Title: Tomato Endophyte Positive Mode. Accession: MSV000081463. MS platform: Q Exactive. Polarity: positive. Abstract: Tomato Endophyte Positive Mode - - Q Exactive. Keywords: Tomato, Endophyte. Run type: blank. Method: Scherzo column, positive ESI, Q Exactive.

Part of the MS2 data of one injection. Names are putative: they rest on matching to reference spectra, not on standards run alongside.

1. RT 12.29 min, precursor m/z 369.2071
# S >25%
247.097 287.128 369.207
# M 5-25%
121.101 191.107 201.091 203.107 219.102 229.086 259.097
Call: Tentative composition C23H29O4+.
Peak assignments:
  369.207: precursor
  287.128: C17H19O4+
  259.097: C15H15O4+
  247.097: C14H15O4+
  229.086: C14H13O3+
  219.102: C13H15O3+
  203.107: C13H15O2+
  201.091: C13H13O2+
  191.107: C12H15O2+
  121.101: C9H13+

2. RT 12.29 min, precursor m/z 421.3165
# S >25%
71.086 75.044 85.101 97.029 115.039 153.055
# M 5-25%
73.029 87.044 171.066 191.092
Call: Ion C22H45O7+, likely [M+H]+ of C22H44O7; structure open.
Peak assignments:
  191.092: C8H15O5+
  171.066: C8H11O4+
  153.055: C8H9O3+
  115.039: C5H7O3+
  97.029: C5H5O2+
  87.044: C4H7O2+
  85.101: C6H13+
  75.044: C3H7O2+
  73.029: C3H5O2+
  71.086: C5H11+
Possible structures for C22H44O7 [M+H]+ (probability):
  CCCCCCCCCCCCCCOCC(O)COC1C(O)C(O)C(O)C1O (in silico) 0.14
  not listed 0.86

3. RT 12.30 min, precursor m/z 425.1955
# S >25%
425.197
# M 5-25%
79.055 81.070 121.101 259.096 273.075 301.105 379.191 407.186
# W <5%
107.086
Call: The ion is C25H29O6+.
Peak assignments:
  425.197: precursor
  407.186: C25H27O5+
  379.191: C24H27O4+
  273.075: C15H13O5+
  259.096: C15H15O4+
  121.101: C9H13+
  107.086: C8H11+
  81.070: C6H9+
  79.055: C6H7+

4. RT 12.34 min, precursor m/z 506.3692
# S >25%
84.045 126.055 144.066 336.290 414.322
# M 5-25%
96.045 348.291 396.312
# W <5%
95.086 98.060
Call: Ion C26H52NO8+, likely [M+H]+ of C26H51NO8; structure open. Class: Organooxygen compounds.
Peak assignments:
  414.322: C23H44NO5+
  396.312: C23H42NO4+
  144.066: C6H10NO3+
  126.055: C6H8NO2+
  96.045: C5H6NO+
  84.045: C4H6NO+

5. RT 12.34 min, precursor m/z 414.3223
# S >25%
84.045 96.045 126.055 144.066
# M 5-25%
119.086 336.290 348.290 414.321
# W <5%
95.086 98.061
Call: The ion is C23H44NO5+.
Peak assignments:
  414.321: precursor
  348.290: C22H38NO2+
  336.290: C21H38NO2+
  144.066: C6H10NO3+
  126.055: C6H8NO2+
  119.086: C9H11+
  98.061: C5H8NO+
  96.045: C5H6NO+
  95.086: C7H11+
  84.045: C4H6NO+

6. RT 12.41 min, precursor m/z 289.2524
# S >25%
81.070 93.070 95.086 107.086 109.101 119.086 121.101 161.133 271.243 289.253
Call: The ion is C20H33O+.
Peak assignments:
  289.253: precursor
  271.243: C20H31+
  161.133: C12H17+
  121.101: C9H13+
  119.086: C9H11+
  109.101: C8H13+
  107.086: C8H11+
  95.086: C7H11+
  93.070: C7H9+
  81.070: C6H9+

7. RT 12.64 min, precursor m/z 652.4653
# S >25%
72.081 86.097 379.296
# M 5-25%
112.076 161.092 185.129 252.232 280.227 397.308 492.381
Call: Ion C34H62N5O7+, likely [M+H]+ of C34H61N5O7; structure open.
Peak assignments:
  492.381: C28H50N3O4+
  397.308: C22H41N2O4+
  379.296: C22H39N2O3+
  280.227: C17H30NO2+
  252.232: C16H30NO+
  185.129: C9H17N2O2+
  161.092: C6H13N2O3+
  112.076: C6H10NO+
  86.097: C5H12N+
  72.081: C4H10N+
Possible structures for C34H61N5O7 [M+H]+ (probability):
  emericellamide B, CCCCCCC(C)CC(C)C1OC(=O)C(C)NC(=O)C(C)NC(=O)C(CC(C)C)NC(=O)C(C(C)C)NC(=O)CNC(=O)C1C 0.15
  CCCCCCCCCCC(C)C1CC(=O)NCC(=O)NC(C(C)C)C(=O)NC(CC(C)C)C(=O)NC(C)C(=O)NC(C)C(=O)O1 (in silico) 0.05
  CCCCCCCC(C)CC(C)C1CC(=O)NCC(=O)NC(C(C)C)C(=O)NC(CC(C)C)C(=O)NC(C)C(=O)NC(C)C(=O)O1 (in silico) 0.03
  not listed 0.77

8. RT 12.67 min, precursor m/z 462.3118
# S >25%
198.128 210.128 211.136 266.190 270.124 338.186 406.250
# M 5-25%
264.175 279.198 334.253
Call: Putatively echinulin (C29H39N3O2, [M+H]+): C=CC(C)(C)c1[nH]c2c(CC=C(C)C)cc(CC=C(C)C)cc2c1CC1NC(=O)C(C)NC1=O.
Peak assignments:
  406.250: C25H32N3O2+
  338.186: C20H24N3O2+
  334.253: C24H32N+
  279.198: C20H25N+•
  270.124: C15H16N3O2+
  266.190: C19H24N+
  264.175: C19H22N+
  211.136: C15H17N+•
  210.128: C15H16N+
  198.128: C14H16N+

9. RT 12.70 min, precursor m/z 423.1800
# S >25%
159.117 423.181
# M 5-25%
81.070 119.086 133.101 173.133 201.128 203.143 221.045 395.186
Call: Tentative composition C25H27O6+.
Peak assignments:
  423.181: precursor
  395.186: C24H27O5+
  221.045: C11H9O5+
  203.143: C14H19O+
  201.128: C14H17O+
  173.133: C13H17+
  159.117: C12H15+
  133.101: C10H13+
  119.086: C9H11+
  81.070: C6H9+

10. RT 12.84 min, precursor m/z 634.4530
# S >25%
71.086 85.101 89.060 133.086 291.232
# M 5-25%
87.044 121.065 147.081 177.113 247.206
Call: [M+NH4]+ of Nonoxynol-9 (C33H60O10); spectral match. CCCCCCCCCc1ccc(OCCOCCOCCOCCOCCOCCOCCOCCOCCO)cc1.
Peak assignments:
  291.232: C19H31O2+
  247.206: C17H27O+
  177.113: C8H17O4+
  147.081: C10H11O+
  133.086: C6H13O3+
  121.065: C8H9O+
  89.060: C4H9O2+
  87.044: C4H7O2+
  85.101: C6H13+
  71.086: C5H11+

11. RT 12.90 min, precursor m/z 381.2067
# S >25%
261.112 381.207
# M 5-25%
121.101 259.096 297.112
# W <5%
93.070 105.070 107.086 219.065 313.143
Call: Formula only (level 4): ion C24H29O4+; adduct uncertain.
Peak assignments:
  381.207: precursor
  313.143: C19H21O4+
  297.112: C18H17O4+
  261.112: C15H17O4+
  259.096: C15H15O4+
  121.101: C9H13+
  107.086: C8H11+

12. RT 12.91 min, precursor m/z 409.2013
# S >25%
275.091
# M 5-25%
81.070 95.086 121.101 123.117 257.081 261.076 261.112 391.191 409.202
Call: The ion is C25H29O5+.
Peak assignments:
  409.202: precursor
  391.191: C25H27O4+
  275.091: C15H15O5+
  261.112: C15H17O4+
  261.076: C14H13O5+
  257.081: C15H13O4+
  123.117: C9H15+
  121.101: C9H13+
  95.086: C7H11+
  81.070: C6H9+

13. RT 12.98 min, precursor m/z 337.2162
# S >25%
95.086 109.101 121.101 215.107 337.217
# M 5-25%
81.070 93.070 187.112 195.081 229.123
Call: The ion is C23H29O2+.
Peak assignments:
  337.217: precursor
  229.123: C15H17O2+
  215.107: C14H15O2+
  195.081: C14H11O+
  187.112: C13H15O+
  121.101: C9H13+
  109.101: C8H13+
  95.086: C7H11+
  93.070: C7H9+
  81.070: C6H9+

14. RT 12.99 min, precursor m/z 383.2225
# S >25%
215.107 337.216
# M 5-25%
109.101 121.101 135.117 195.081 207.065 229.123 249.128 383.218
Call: Level 4: C24H31O4+.
Peak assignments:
  337.216: C23H29O2+
  249.128: C18H17O+
  229.123: C15H17O2+
  215.107: C14H15O2+
  207.065: C11H11O4+
  195.081: C14H11O+
  135.117: C10H15+
  121.101: C9H13+
  109.101: C8H13+

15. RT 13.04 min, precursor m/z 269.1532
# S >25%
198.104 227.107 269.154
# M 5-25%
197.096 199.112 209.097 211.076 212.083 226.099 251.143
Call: The ion is C18H21O2+.
Peak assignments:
  269.154: precursor
  251.143: C18H19O+
  227.107: C15H15O2+
  226.099: C15H14O2+•
  212.083: C14H12O2+•
  211.076: C14H11O2+
  209.097: C15H13O+
  199.112: C14H15O+
  198.104: C14H14O+•
  197.096: C14H13O+

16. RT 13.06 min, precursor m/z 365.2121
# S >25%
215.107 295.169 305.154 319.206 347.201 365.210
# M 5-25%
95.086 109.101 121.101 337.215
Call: Tentative composition C24H29O3+.
Peak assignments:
  365.210: precursor
  347.201: C24H27O2+
  337.215: C23H29O2+
  319.206: C23H27O+
  305.154: C21H21O2+
  295.169: C20H23O2+
  215.107: C14H15O2+
  121.101: C9H13+
  109.101: C8H13+
  95.086: C7H11+

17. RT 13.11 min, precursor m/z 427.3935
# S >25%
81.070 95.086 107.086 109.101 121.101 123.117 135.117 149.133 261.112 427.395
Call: Ion C30H51O+, likely [M+H]+ of C30H50O; structure open.
Peak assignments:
  427.395: precursor
  149.133: C11H17+
  135.117: C10H15+
  123.117: C9H15+
  121.101: C9H13+
  109.101: C8H13+
  107.086: C8H11+
  95.086: C7H11+
  81.070: C6H9+
Possible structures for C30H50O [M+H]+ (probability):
  Friedelin, CC1C(=O)CCC2C1(C)CCC1C2(C)CCC2(C)C3CC(C)(C)CCC3(C)CCC12C 0.33
  Germanicol, CC1(C)C=C2C3CCC4C5(C)CCC(O)C(C)(C)C5CCC4(C)C3(C)CCC2(C)CC1 0.08
  CC1C(=O)CCC2C1(C)CCC1(C)C3(C)CCC4(C)CCC(C)(C)CC4C3CCC21C 0.05
  CC1CC(C)(C)CC2C1CCC1(C)C3CCC4(C)C(C)C(=O)CCC4C3(C)CCC21C 0.03
  not listed 0.51

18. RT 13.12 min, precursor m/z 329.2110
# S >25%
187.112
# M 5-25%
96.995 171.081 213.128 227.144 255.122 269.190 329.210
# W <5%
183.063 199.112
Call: Ion C21H29O3+, likely [M+H]+ of C21H28O3; structure open.
Peak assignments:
  329.210: precursor
  269.190: C19H25O+
  227.144: C16H19O+
  213.128: C15H17O+
  199.112: C14H15O+
  187.112: C13H15O+
  171.081: C12H11O+
Possible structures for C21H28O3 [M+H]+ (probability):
  methyl 7-oxodehydroabietate, COC(=O)C1(C)CCCC2(C)c3ccc(C(C)C)cc3C(=O)CC12 0.36
  COC(=O)C1(C)CCCC2(C)c3cc(O)c(C(C)C)cc3C=CC12 0.06
  C=C(C)c1cc(O)cc2c1CCC1C(C)(C(=O)OC)CCCC21C 0.05
  not listed 0.53

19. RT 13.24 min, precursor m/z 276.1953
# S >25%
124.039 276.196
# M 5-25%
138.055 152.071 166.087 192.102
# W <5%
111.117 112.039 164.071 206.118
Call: Ion C17H26NO2+, likely [M+H]+ of C17H25NO2; structure open.
Peak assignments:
  276.196: precursor
  206.118: C12H16NO2+
  192.102: C11H14NO2+
  166.087: C9H12NO2+
  164.071: C9H10NO2+
  152.071: C8H10NO2+
  138.055: C7H8NO2+
  124.039: C6H6NO2+
Possible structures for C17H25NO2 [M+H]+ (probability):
  CCC1Oc2cc[nH]c(=O)c2C2C(C)CC(C)CC12C 0.20
  CC1CC(C)C2c3c(ccn(O)c3=O)CC(C)C2(C)C1 0.09
  not listed 0.71

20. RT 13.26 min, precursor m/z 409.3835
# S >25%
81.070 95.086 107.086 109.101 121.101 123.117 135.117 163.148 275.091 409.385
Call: The ion is C30H49+.
Peak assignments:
  409.385: precursor
  163.148: C12H19+
  135.117: C10H15+
  123.117: C9H15+
  121.101: C9H13+
  109.101: C8H13+
  107.086: C8H11+
  95.086: C7H11+
  81.070: C6H9+

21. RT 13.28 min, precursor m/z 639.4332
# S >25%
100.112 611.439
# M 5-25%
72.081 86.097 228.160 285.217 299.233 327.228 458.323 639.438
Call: Ion C33H59N4O8+, likely [M+H]+ of C33H58N4O8; structure open.
Peak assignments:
  639.438: precursor
  611.439: C32H59N4O7+
  458.323: C23H44N3O6+
  327.228: C17H31N2O4+
  299.233: C16H31N2O3+
  285.217: C15H29N2O3+
  228.160: C12H22NO3+
  100.112: C6H14N+
  86.097: C5H12N+
  72.081: C4H10N+
Possible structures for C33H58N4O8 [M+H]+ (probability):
  Sporidesmolide-I, CC(C)CC1N=C(O)C(C(C)C)N=C(O)C(C(C)C)OC(=O)C(CC(C)C)N(C)C(=O)C(C(C)C)N=C(O)C(C(C)C)OC1=O 0.30
  CC(C)CC1NC(=O)C(C(C)C)NC(=O)CC(C)COC(=O)C(CC(C)C)N(C)C(=O)C(C(C)C)NC(=O)C(C(C)C)OC1=O 0.15
  not listed 0.55

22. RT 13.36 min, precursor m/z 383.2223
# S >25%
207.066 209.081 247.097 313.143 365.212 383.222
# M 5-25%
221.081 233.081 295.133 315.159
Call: Level 4: C24H31O4+.
Peak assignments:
  383.222: precursor
  365.212: C24H29O3+
  315.159: C19H23O4+
  313.143: C19H21O4+
  295.133: C19H19O3+
  247.097: C14H15O4+
  233.081: C13H13O4+
  221.081: C12H13O4+
  209.081: C11H13O4+
  207.066: C11H11O4+

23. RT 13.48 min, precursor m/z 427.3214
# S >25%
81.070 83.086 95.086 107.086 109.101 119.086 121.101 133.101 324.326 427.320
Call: The ion is C28H43O3+.
Peak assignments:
  427.320: precursor
  133.101: C10H13+
  121.101: C9H13+
  119.086: C9H11+
  109.101: C8H13+
  107.086: C8H11+
  95.086: C7H11+
  83.086: C6H11+
  81.070: C6H9+

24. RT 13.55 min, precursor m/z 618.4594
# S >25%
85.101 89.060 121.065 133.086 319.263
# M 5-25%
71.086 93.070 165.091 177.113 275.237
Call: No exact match. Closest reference: Nonoxynol-9, CCCCCCCCCc1ccc(OCCOCCOCCOCCOCCOCCOCCOCCOCCO)cc1 ([M+NH4]+ 634.4525), shifted by -15.9949 (-O). (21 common, 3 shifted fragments) So [M+NH4]+ of C33H60O9. Probably one oxygen fewer (a deoxy form); the site is not known. Treat the relationship as a lead only.
Peak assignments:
  319.263: C21H35O2+
  275.237: C19H31O+
  165.091: C10H13O2+
  121.065: C8H9O+
  93.070: C7H9+
  85.101: C6H13+
  71.086: C5H11+

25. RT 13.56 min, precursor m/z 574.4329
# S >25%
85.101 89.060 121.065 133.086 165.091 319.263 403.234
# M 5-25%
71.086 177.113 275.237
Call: Ion C31H60NO8+, likely [M+NH4]+ of C31H56O8; structure open.
Peak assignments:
  403.234: C20H35O8+
  275.237: C19H31O+
  165.091: C10H13O2+
  121.065: C8H9O+
  85.101: C6H13+
  71.086: C5H11+
Possible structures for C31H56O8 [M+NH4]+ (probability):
  CCCCCCCCCCCc1ccc(OCCOCCOCCOCCOCCOCCOCCO)cc1 (in silico) 0.15
  not listed 0.85

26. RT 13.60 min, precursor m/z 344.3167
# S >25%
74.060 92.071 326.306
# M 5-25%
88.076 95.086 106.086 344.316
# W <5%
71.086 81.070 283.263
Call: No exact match. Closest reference: Thr-C17:0, CCCCCCCCCCCCCCCCC(=O)NC(C(=O)O)C(C)O ([M+H]+ 372.3108), shifted by -27.9949 (-CO). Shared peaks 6, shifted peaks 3. Ion C20H42NO3+, neutral C20H41NO3. The formula is firmer than the structure.
Peak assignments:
  344.316: precursor
  326.306: C20H40NO2+
  95.086: C7H11+
  92.071: C3H10NO2+
  81.070: C6H9+
  74.060: C3H8NO+

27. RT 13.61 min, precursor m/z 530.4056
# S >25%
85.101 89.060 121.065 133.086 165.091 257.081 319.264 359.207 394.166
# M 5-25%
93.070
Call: Ion C29H56NO7+, likely [M+NH4]+ of C29H52O7; structure open.
Peak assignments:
  359.207: C18H31O7+
  165.091: C10H13O2+
  121.065: C8H9O+
  93.070: C7H9+
  85.101: C6H13+

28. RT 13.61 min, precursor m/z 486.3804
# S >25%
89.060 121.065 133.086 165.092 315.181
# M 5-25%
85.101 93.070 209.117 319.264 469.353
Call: Ion C27H52NO6+, likely [M+NH4]+ of C27H48O6; structure open.
Peak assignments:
  469.353: C27H49O6+
  315.181: C16H27O6+
  209.117: C12H17O3+
  165.092: C10H13O2+
  121.065: C8H9O+
  93.070: C7H9+
  85.101: C6H13+

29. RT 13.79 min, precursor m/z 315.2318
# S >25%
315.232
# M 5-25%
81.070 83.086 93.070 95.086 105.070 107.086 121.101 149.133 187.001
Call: The ion is C21H31O2+.
Peak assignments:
  315.232: precursor
  149.133: C11H17+
  121.101: C9H13+
  107.086: C8H11+
  105.070: C8H9+
  95.086: C7H11+
  93.070: C7H9+
  83.086: C6H11+
  81.070: C6H9+

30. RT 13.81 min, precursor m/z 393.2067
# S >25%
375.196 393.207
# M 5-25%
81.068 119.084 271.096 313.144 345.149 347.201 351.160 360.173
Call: Tentative composition C25H29O4+.
Peak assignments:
  393.207: precursor
  375.196: C25H27O3+
  360.173: C24H24O3+•
  351.160: C22H23O4+
  347.201: C24H27O2+
  345.149: C23H21O3+
  313.144: C19H21O4+
  271.096: C16H15O4+
